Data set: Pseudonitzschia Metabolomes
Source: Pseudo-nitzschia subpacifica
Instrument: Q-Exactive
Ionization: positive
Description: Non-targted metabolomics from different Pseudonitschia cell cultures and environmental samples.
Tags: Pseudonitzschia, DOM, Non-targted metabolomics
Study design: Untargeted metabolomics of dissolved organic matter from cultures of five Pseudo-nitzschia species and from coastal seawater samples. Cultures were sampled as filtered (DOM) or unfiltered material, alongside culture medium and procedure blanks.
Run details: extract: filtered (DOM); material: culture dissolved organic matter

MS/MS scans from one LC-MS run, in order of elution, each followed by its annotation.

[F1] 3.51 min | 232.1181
86.0602;14 C4H8NO+ loss of C6H10O4
87.0442;10 C4H7O2+ loss of C6H11NO3
97.0649;3
98.0602;2
100.0758;3
101.0598;100 C5H9O2+ loss of C5H9NO3
109.1015;3
111.0805;2
115.0391;67 C5H7O3+ loss of C5H11NO2
118.0863;5 C5H12NO2+ loss of C5H6O3
139.0753;7 C8H11O2+ loss of C2H7NO3
140.0707;61 C7H10NO2+ loss of C3H8O3
168.0658;50 C8H10NO3+ loss of C2H8O2
186.0759;2
197.1179;2
200.0579;9
200.0919;64 C9H14NO4+ loss of CH4O
232.1148;7
ID: C10H18NO5+; most likely C10H17NO5 as [M+H]+. No structure assigned. Class: Carboxylic acids and derivatives.

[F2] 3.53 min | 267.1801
87.0443;3
89.0599;100 C4H9O2+ loss of C8H18O4
103.0755;20 C5H11O2+ loss of C7H16O4
107.0705;6 C4H11O3+ loss of C8H16O3
117.0912;5 C6H13O2+ loss of C6H14O4
133.0861;24 C6H13O3+ loss of C6H14O3
147.1018;9 C7H15O3+ loss of C5H12O3
151.0967;16 C6H15O4+ loss of C6H12O2
161.0604;2
161.0964;2
193.0857;3
203.1076;3
204.1023;3
209.1386;6 C9H21O5+ loss of C3H6O
221.1288;5
222.1131;3
249.1222;6
267.1762;9
ID: C12H27O6+; most likely C12H26O6 as [M+H]+. No structure assigned. Class: Organooxygen compounds.
Structure candidates for C12H26O6 [M+H]+, most likely first: CC(CO)OCC(C)OCCOCCOCCO (in silico) 0.08 | CC(CO)OC(C)COCCOCCOCCO (in silico) 0.04 | CC(O)COC(C)COCCOCCOCCO (in silico) 0.03 | not listed 0.85

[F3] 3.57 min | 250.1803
91.0543;51 C7H7+ loss of C8H17NO2
158.1178;25 C8H16NO2+ loss of C7H8
250.1802;100 C15H24NO2+ (precursor)
ID: C15H24NO2+; most likely C15H23NO2 as [M+H]+. No structure assigned.

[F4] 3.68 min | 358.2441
86.0602;12
87.0442;7 C4H7O2+
89.0598;100 C4H9O2+
101.0596;5 C5H9O2+
103.0754;4 C5H11O2+
114.0915;25
133.0861;65 C6H13O3+
147.1020;4 C7H15O3+
150.0917;7 C9H12NO+
177.1124;17 C8H17O4+ loss of C7H19NO4
178.0865;14 C10H12NO2+ loss of C5H24O6
196.0971;4 C10H14NO3+ loss of C5H22O5
224.1283;3
228.1236;10
239.1496;8 C10H23O6+ loss of C5H13NO2
241.1548;10
283.1748;14 C12H27O7+ loss of C3H9NO
341.2178;21 C15H33O8+ loss of NH3
ID: The ion is C15H36NO8+.

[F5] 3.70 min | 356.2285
87.0445;3
89.0598;23 C4H9O2+
103.0389;2
117.0548;100 C5H9O3+
133.0860;19 C6H13O3+
161.0809;12 C7H13O4+ loss of C8H21NO4
177.1121;9 C8H17O4+ loss of C7H17NO4
278.1020;3
311.1695;46 C13H27O8+ loss of C2H7N
321.0966;5
324.1109;3
338.1259;7
356.2309;25 C15H34NO8+ (precursor)
ID: C15H34NO8+; most likely C15H30O8 as [M+NH4]+. No structure assigned.
Structure candidates for C15H30O8 [M+NH4]+, most likely first: CCOCCOCCOCCOCCOCCOCC(=O)OC 0.30 | CCOC(=O)CCOCCOCCOCCOCCOCCO 0.04 | not listed 0.66
